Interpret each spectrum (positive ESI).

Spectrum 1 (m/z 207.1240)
Mz 73.0653, ab 100, assignment C4H9O+ (loss of C6H6N4)
Mz 165.1133, ab 80, assignment C8H13N4+ (loss of C2H2O)
Mz 83.0608, ab 45, assignment C4H7N2+ (loss of C6H8N2O)
Mz 124.0869, ab 44, assignment C6H10N3+ (loss of C4H5NO)
Mz 148.0866, ab 41, assignment C8H10N3+ (loss of C2H5NO)
Mz 207.1241, ab 38, assignment C10H15N4O+ precursor
Mz 116.0529, ab 29
Mz 166.0972, ab 26, assignment C8H12N3O+ (loss of C2H3N)
Mz 59.0498, ab 23, assignment C3H7O+ (loss of C7H8N4)
Mz 115.9640, ab 20
Mz 120.0808, ab 20, assignment C8H10N+ (loss of C2H5N3O)
Mz 88.0219, ab 17
Mz 191.1430, ab 17
Mz 70.1027, ab 12
Mz 58.0658, ab 9, assignment C3H8N+ (loss of C7H7N3O)
Mz 84.9602, ab 9
Mz 164.0930, ab 9
Mz 125.0822, ab 8, assignment C5H9N4+ (loss of C5H6O)
Mz 107.0608, ab 8, assignment C6H7N2+ (loss of C4H8N2O)
Mz 80.9483, ab 7
Mz 190.0974, ab 7, assignment C10H12N3O+ (loss of NH3)
Mz 149.0708, ab 7, assignment C8H9N2O+ (loss of C2H6N2)
Mz 163.0973, ab 7, assignment C8H11N4+ (loss of C2H4O)
Mz 93.0703, ab 7, assignment C7H9+ (loss of C3H6N4O)
Mz 121.0646, ab 7, assignment C8H9O+ (loss of C2H6N4)
Mz 125.0712, ab 7, assignment C6H9N2O+ (loss of C4H6N2)
Mz 84.0448, ab 7, assignment C4H6NO+ (loss of C6H9N3)
Mz 59.0610, ab 6, assignment C2H7N2+ (loss of C8H8N2O)
Assignment: Ion formula probably C10H15N4O+. Eluted at 3.8 min.

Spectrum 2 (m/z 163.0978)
Mz 163.0975, ab 100, assignment C8H11N4+ precursor
Mz 122.0713, ab 30, assignment C6H8N3+ (loss of C2H3N)
Mz 83.0608, ab 27, assignment C4H7N2+ (loss of C4H4N2)
Mz 124.0870, ab 22, assignment C6H10N3+ (loss of C2HN)
Mz 148.0865, ab 17
Mz 54.0346, ab 16, assignment C3H4N+ (loss of C5H7N3)
Mz 81.0452, ab 15, assignment C4H5N2+ (loss of C4H6N2)
Mz 107.0605, ab 14, assignment C6H7N2+ (loss of C2H4N2)
Mz 123.0795, ab 14, assignment C6H9N3+•
Mz 82.0529, ab 11
Mz 136.0868, ab 10, assignment C7H10N3+ (loss of HCN)
Mz 59.0610, ab 10, assignment C2H7N2+ (loss of C6H4N2)
Mz 135.1042, ab 9
Mz 120.0807, ab 9
Mz 95.0606, ab 8, assignment C5H7N2+ (loss of C3H4N2)
Mz 121.0640, ab 8, assignment C6H7N3+•
Mz 140.0818, ab 7
Mz 120.0555, ab 7, assignment C6H6N3+ (loss of C2H5N)
Mz 123.0556, ab 6
Mz 118.0649, ab 6
Mz 105.0698, ab 6
Mz 105.0337, ab 5
Mz 161.0820, ab 5
Mz 121.0760, ab 5, assignment C7H9N2+ (loss of CH2N2)
Mz 91.0546, ab 4
Mz 122.0840, ab 4, assignment C7H10N2+•
Mz 123.0917, ab 4, assignment C7H11N2+ (loss of CN2)
Mz 136.0753, ab 4, assignment C6H8N4+•
Assignment: Composition C8H11N4+; not identified further. Eluted at 3.8 min.

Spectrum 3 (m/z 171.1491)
Mz 171.1489, ab 100, assignment C9H19N2O+ precursor
Mz 72.0449, ab 86, assignment C3H6NO+ (loss of C6H13N)
Mz 89.0713, ab 80, assignment C3H9N2O+ (loss of C6H10)
Mz 93.0576, ab 71, assignment C6H7N+•
Mz 92.0498, ab 48, assignment C6H6N+ (loss of C3H13NO)
Mz 86.0968, ab 29, assignment C5H12N+ (loss of C4H7NO)
Mz 83.0859, ab 22, assignment C6H11+ (loss of C3H8N2O)
Mz 84.0447, ab 14, assignment C4H6NO+ (loss of C5H13N)
Mz 55.0549, ab 13, assignment C4H7+ (loss of C5H12N2O)
Mz 130.0498, ab 13
Mz 72.0813, ab 7, assignment C4H10N+ (loss of C5H9NO)
Mz 124.0868, ab 6
Mz 94.0610, ab 5
Mz 153.0696, ab 5
Mz 59.0611, ab 5, assignment C2H7N2+ (loss of C7H12O)
Mz 132.1019, ab 5
Mz 70.0657, ab 4, assignment C4H8N+ (loss of C5H11NO)
Mz 73.0482, ab 2
Mz 65.0392, ab 2
Mz 69.0704, ab 2
Mz 90.0747, ab 2
Assignment: C9H19N2O+; most likely C9H18N2O as [M+H]+. No structure assigned. Eluted at 3.8 min.
Chance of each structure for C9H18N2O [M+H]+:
  3-Cyclohexyl-1,1-dimethylurea, CN(C)C(=O)NC1CCCCC1 0.36
  something else 0.64

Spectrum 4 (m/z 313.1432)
Mz 91.0546, ab 100, assignment C7H7+
Mz 149.0230, ab 41, assignment C8H5O3+ (loss of C11H16O)
Mz 73.0290, ab 17, assignment C3H5O2+
Mz 57.0706, ab 11, assignment C4H9+
Mz 92.0580, ab 11
Mz 311.1369, ab 5
Mz 176.0654, ab 5
Mz 239.1495, ab 5
Mz 90.9767, ab 5
Mz 89.0602, ab 4
Mz 81.0703, ab 4
Mz 95.0858, ab 3
Mz 268.0963, ab 3
Mz 85.1014, ab 3
Mz 71.0858, ab 3
Mz 55.0550, ab 3
Mz 97.1018, ab 2
Mz 156.9572, ab 2
Mz 98.1260, ab 2
Mz 60.0815, ab 2
Assignment: Benzyl butyl phthalate, CCCCOC(=O)c1ccccc1C(=O)OCc1ccccc1 or a close isomer (C19H20O4, [M+H]+). Class: Benzene and substituted derivatives. Eluted at 3.8 min.
Chance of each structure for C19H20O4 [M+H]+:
  Benzyl butyl phthalate, CCCCOC(=O)c1ccccc1C(=O)OCc1ccccc1 0.45
  something else 0.55

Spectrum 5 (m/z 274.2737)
Mz 274.2734, ab 100, assignment C16H36NO2+ precursor
Mz 88.0760, ab 14, assignment C4H10NO+ (loss of C12H26O)
Mz 70.0656, ab 11, assignment C4H8N+
Mz 69.9777, ab 11
Mz 57.0705, ab 10, assignment C4H9+
Mz 69.9736, ab 5
Mz 106.0864, ab 5, assignment C4H12NO2+ (loss of C12H24)
Mz 121.0282, ab 5
Mz 256.2626, ab 4, assignment C16H34NO+ (loss of H2O)
Mz 255.2505, ab 4
Mz 97.0649, ab 3, assignment C6H9O+ (loss of C10H27NO)
Mz 81.0704, ab 2, assignment C6H9+ (loss of C10H27NO2)
Mz 151.0391, ab 2
Mz 214.2659, ab 2
Mz 124.0866, ab 2
Mz 71.0496, ab 2, assignment C4H7O+
Assignment: C16H36NO2+; most likely C16H35NO2 as [M+H]+. No structure assigned. Eluted at 3.8 min.
Chance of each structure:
  Lauryldiethanolamine, CCCCCCCCCCCCN(CCO)CCO as [M+H]+ 0.39
  Palmitic acid, CCCCCCCCCCCCCCCC(=O)O as [M+NH4]+ 0.11
  something else 0.50

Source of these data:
Acquired on: Q Exactive Plus
Method: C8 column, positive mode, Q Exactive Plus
Run type: pooled QC
Study: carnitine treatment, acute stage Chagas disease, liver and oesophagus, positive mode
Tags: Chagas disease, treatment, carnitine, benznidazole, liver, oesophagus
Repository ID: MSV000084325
